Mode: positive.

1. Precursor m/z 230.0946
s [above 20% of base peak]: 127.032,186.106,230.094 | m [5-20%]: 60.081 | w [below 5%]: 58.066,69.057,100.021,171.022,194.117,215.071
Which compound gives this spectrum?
Neutral losses: CO2 (carbon dioxide) to 186.106, C3H9N (trimethylamine) to 171.022. Characteristic ions: 60.081 protonated trimethylamine. [M+H]+, C9H15N3O2S, C[N+](C)(C)C(Cc1c[nH]c(=S)[nH]1)C(=O)[O-], Ergothioneine [level 2] A positional isomer or stereoisomer could give the same spectrum. Belongs to Organic acids and derivatives > Carboxylic acids and derivatives. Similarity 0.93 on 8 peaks. It comes off at 0.6 min.

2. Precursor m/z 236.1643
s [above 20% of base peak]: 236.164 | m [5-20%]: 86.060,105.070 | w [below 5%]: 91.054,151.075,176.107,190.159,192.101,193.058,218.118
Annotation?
Ion C14H22NO2+, likely [M+H]+ of C14H21NO2; structure open. (p = 0.90). It comes off at 0.6 min.

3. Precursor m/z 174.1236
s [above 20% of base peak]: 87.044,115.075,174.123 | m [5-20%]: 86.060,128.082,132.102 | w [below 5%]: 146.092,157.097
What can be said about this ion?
Fragments: 132.102 C6H14NO2+, 115.075 C6H11O2+, 87.044 C4H7O2+, 86.060 C4H8NO+. Ion C7H16N3O2+, likely [M+H]+ of C7H15N3O2; structure open. Likely class: Carboxylic acids and derivatives. (p = 0.99). It comes off at 0.6 min.
Possible structures for C7H15N3O2 [M+H]+ (probability): ethyl 4-(diaminomethylideneamino)butanoate, CCOC(=O)CCCNC(=N)N (in silico), p=0.17; none of these, p=0.83

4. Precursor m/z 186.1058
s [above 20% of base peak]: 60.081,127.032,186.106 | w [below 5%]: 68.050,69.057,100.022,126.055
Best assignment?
Assigned ions: 127.032 C5H7N2S+, 60.081 C3H10N+. Composition C8H16N3S+; not identified further. (p = 1.00). It comes off at 0.7 min.
Possible structures for C8H16N3S [M]+ (probability): C[N+](C)(C)CCc1c[nH]c(=S)[nH]1, p=0.26; none of these, p=0.74

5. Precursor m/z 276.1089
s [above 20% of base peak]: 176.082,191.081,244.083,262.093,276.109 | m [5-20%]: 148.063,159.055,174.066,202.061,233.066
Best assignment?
Ion C12H14N5O3+, likely [M+H]+ of C12H13N5O3; structure open. (p = 0.90). It comes off at 0.7 min.

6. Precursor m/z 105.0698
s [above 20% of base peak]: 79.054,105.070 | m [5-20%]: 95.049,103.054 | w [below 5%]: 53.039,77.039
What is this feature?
Main product ions: 79.054 C6H7+, 77.039 C6H5+, 53.039 C4H5+. Composition C8H9+; not identified further. (p = 1.00). It comes off at 0.7 min.

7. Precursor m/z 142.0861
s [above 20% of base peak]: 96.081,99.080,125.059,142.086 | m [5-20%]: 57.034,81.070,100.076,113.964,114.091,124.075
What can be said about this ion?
Composition C7H12NO2+; not identified further. (p = 0.99). It comes off at 0.7 min.

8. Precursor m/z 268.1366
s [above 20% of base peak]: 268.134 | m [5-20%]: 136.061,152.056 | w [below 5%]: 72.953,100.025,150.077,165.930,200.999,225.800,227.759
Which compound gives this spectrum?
No annotation. It comes off at 0.7 min.

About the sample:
Source given for the study: environmental samples
Acquired on: Q Exactive
Method: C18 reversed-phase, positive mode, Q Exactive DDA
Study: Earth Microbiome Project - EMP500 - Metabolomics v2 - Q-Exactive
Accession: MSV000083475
